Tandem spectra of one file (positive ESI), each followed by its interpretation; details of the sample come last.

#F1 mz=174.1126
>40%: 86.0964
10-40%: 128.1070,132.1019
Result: [M+H]+, C8H15NO3, CC(C)CC(NC(C)=O)C(=O)O, N-acetyl-l-leucine [level 2] A positional isomer or stereoisomer could give the same spectrum. RT 2.5 min.
Peak assignments: 132.1019 C6H14NO2+ loss of C2H2O | 128.1070 C7H14NO+ loss of CH2O2 | 86.0964 C5H12N+ loss of C3H4O3

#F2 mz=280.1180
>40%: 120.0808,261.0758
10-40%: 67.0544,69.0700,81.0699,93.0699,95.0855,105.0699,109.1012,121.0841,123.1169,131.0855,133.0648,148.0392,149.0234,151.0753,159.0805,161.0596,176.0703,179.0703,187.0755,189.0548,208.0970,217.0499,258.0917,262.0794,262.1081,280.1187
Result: Tentative composition C14H18NO5+. Estimated probability 0.76. RT 2.6 min.
Peak assignments: 280.1187 C14H18NO5+ precursor | 262.1081 C14H16NO4+ loss of H2O | 217.0499 C12H9O4+ loss of C2H9NO | 208.0970 C11H14NO3+ loss of C3H4O2 | 189.0548 C11H9O3+ loss of C3H9NO2 | 187.0755 C12H11O2+ loss of C2H7NO3 | 179.0703 C10H11O3+ | 176.0703 C10H10NO2+ | 161.0596 C10H9O2+ | 159.0805 C11H11O+ | 151.0753 C9H11O2+ | 149.0234 C8H5O3+ | 148.0392 C8H6NO2+ | 133.0648 C9H9O+ | 131.0855 C10H11+ | 123.1169 C9H15+ | 120.0808 C8H10N+ | 109.1012 C8H13+ | 105.0699 C8H9+ | 95.0855 C7H11+ | 93.0699 C7H9+ | 81.0699 C6H9+ | 69.0700 C5H9+ | 67.0544 C5H7+

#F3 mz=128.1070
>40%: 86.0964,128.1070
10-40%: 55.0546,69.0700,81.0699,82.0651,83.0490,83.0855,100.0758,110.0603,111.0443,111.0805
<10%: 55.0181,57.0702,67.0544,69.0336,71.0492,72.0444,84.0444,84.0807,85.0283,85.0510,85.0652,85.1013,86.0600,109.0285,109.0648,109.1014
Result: Composition C7H14NO+; not identified further. Estimated probability 1.00. RT 2.6 min.
Peak assignments: 128.1070 C7H14NO+ precursor | 111.0805 C7H11O+ loss of NH3 | 100.0758 C5H10NO+ loss of C2H4 | 86.0964 C5H12N+ loss of C2H2O | 86.0600 C4H8NO+ loss of C3H6 | 85.1013 C6H13+ loss of HNCO | 85.0652 C5H9O+ loss of C2H5N | 84.0807 C5H10N+ loss of C2H4O | 84.0444 C4H6NO+ loss of C3H8 | 83.0855 C6H11+ loss of CH3NO | 83.0490 C5H7O+ loss of C2H7N | 82.0651 C5H8N+ loss of C2H6O | 81.0699 C6H9+ loss of CH5NO | 72.0444 C3H6NO+ loss of C4H8 | 71.0492 C4H7O+ loss of C3H7N | 69.0700 C5H9+ loss of C2H5NO | 69.0336 C4H5O+ loss of C3H9N | 67.0544 C5H7+ loss of C2H7NO | 57.0702 C4H9+ loss of C3H5NO | 55.0546 C4H7+ loss of C3H7NO | 55.0181 C3H3O+ loss of C4H11N
Chance of each structure: 24% 3-Amino-5-methylhexanoic acid, CC(C)CC(N)CC(=O)O as [M+H-H2O]+ | 5% 4-butylazetidin-2-one, CCCCC1CC(=O)N1 as [M+H]+ | 4% 3-Amino-4-methylhexanoic acid, CCC(C)C(N)CC(=O)O as [M+H-H2O]+ | 3% 4-(2-methylpropyl)azetidin-2-one, CC(C)CC1CC(=O)N1 as [M+H]+ | 64% something else

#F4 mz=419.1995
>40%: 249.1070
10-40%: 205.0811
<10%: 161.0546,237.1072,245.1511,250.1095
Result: No annotation. RT 2.6 min.

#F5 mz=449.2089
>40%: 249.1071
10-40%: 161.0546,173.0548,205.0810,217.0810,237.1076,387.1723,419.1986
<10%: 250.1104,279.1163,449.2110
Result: Not annotated. RT 2.6 min.

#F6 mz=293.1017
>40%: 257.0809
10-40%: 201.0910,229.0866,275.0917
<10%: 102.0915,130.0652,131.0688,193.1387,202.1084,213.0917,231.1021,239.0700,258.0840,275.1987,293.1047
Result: C15H16O6, [M+H]+: Altenuene or an isomer (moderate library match). COc1cc(O)c2c(c1)C1=CC(O)C(O)CC1(C)OC2=O. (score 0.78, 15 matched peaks). RT 2.6 min.
Peak assignments: 293.1047 C15H17O6+ precursor | 275.0917 C15H15O5+ loss of H2O | 257.0809 C15H13O4+ loss of 2 H2O | 239.0700 C15H11O3+ loss of 3 H2O | 231.1021 C14H15O3+ loss of CH2O3 | 229.0866 C14H13O3+ loss of CH2O2 + H2O | 213.0917 C14H13O2+ loss of CH4O4 | 201.0910 C13H13O2+ loss of C2H4O4

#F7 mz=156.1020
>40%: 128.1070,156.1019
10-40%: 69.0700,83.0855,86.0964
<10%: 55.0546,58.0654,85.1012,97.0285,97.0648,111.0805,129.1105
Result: C8H14NO2+; most likely C8H13NO2 as [M+H]+. No structure assigned. Estimated probability 0.96. RT 2.6 min.
Peak assignments: 156.1019 C8H14NO2+ precursor | 128.1070 C7H14NO+ loss of CO | 111.0805 C7H11O+ loss of CH3NO | 97.0648 C6H9O+ loss of C2H5NO | 97.0285 C5H5O2+ loss of C3H9N | 86.0964 C5H12N+ loss of C3H2O2 | 85.1012 C6H13+ loss of C2HNO2 | 83.0855 C6H11+ loss of C2H3NO2 | 69.0700 C5H9+ loss of C3H5NO2 | 58.0654 C3H8N+ loss of C5H6O2 | 55.0546 C4H7+
Chance of each structure for C8H13NO2 [M+H]+: 9% Bemegride, CCC1(C)CC(=O)NC(=O)C1 | 9% 3-hydroxy-2-(2-methylpropyl)-1,2-dihydropyrrol-5-one, CC(C)CC1NC(=O)C=C1O | 9% 3-butan-2-ylpyrrolidine-2,5-dione, CCC(C)C1CC(=O)NC1=O | 73% something else

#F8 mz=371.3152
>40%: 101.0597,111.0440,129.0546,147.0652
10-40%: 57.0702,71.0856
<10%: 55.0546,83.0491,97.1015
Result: [M+H]+, C22H42O4, CCCCC(CC)COC(=O)CCCCC(=O)OCC(CC)CCCC, Di(2-ethylhexyl) adipate [level 2]. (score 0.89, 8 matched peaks). RT 2.5 min.
Peak assignments: 147.0652 C6H11O4+ | 129.0546 C6H9O3+ | 111.0440 C6H7O2+ | 101.0597 C5H9O2+ | 83.0491 C5H7O+ | 71.0856 C5H11+ | 57.0702 C4H9+ | 55.0546 C4H7+

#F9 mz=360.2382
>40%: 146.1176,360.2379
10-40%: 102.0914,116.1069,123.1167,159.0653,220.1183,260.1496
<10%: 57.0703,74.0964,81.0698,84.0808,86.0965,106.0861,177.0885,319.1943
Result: C18H34NO6+; most likely C18H33NO6 as [M+H]+. No structure assigned. Estimated probability 0.95. RT 2.5 min.
Peak assignments: 360.2379 C18H34NO6+ precursor | 260.1496 C12H22NO5+ | 220.1183 C9H18NO5+ | 159.0653 C7H11O4+ | 146.1176 C7H16NO2+ | 123.1167 C9H15+ | 116.1069 C6H14NO+ | 106.0861 C4H12NO2+ | 102.0914 C5H12NO+ | 86.0965 C5H12N+ | 84.0808 C5H10N+ | 81.0698 C6H9+ | 74.0964 C4H12N+ | 57.0703 C4H9+
Chance of each structure for C18H33NO6 [M+H]+: 13% COC(=O)CCC(=O)OCCOCCN1C(C)(C)CC(O)CC1(C)C (in silico) | 7% COC(=O)CCC(=O)OC1CC(C)(C)N(OCC(C)(C)O)C(C)(C)C1 | 80% something else

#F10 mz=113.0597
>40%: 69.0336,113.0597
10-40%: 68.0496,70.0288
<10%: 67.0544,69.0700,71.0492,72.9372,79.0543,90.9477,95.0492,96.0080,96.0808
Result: Composition C6H9O2+; not identified further. May be an in-source fragment. Estimated probability 1.00. RT 2.5 min.
Peak assignments: 113.0597 C6H9O2+ precursor | 95.0492 C6H7O+ loss of H2O | 71.0492 C4H7O+ loss of C2H2O | 69.0700 C5H9+ loss of CO2 | 69.0336 C4H5O+ loss of C2H4O | 67.0544 C5H7+ loss of CH2O2

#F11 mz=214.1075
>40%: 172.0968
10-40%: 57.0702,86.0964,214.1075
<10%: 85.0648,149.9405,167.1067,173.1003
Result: Composition C10H16NO4+; not identified further. Estimated probability 1.00. RT 2.6 min.
Peak assignments: 214.1075 C10H16NO4+ precursor | 172.0968 C8H14NO3+ loss of C2H2O | 86.0964 C5H12N+ | 85.0648 C5H9O+ | 57.0702 C4H9+

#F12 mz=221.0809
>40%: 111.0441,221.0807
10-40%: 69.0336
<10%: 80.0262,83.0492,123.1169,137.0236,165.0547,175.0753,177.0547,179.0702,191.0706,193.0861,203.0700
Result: Composition C12H13O4+; not identified further. Estimated probability 0.99. RT 2.5 min.
Peak assignments: 221.0807 C12H13O4+ precursor | 203.0700 C12H11O3+ loss of H2O | 193.0861 C11H13O3+ loss of CO | 191.0706 C11H11O3+ loss of CH2O | 179.0702 C10H11O3+ loss of C2H2O | 177.0547 C10H9O3+ loss of C2H4O | 175.0753 C11H11O2+ loss of CH2O2 | 165.0547 C9H9O3+ loss of C3H4O | 137.0236 C7H5O3+ loss of C5H8O | 111.0441 C6H7O2+ | 83.0492 C5H7O+ | 69.0336 C4H5O+

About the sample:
Source: Alternaria
Acquired on: Q Exactive
Method: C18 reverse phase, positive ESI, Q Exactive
Time: 3 weeks
Material: fungal culture extract
Extract: ethyl acetate
Project: Chemical and Genetic Fungal Diversity
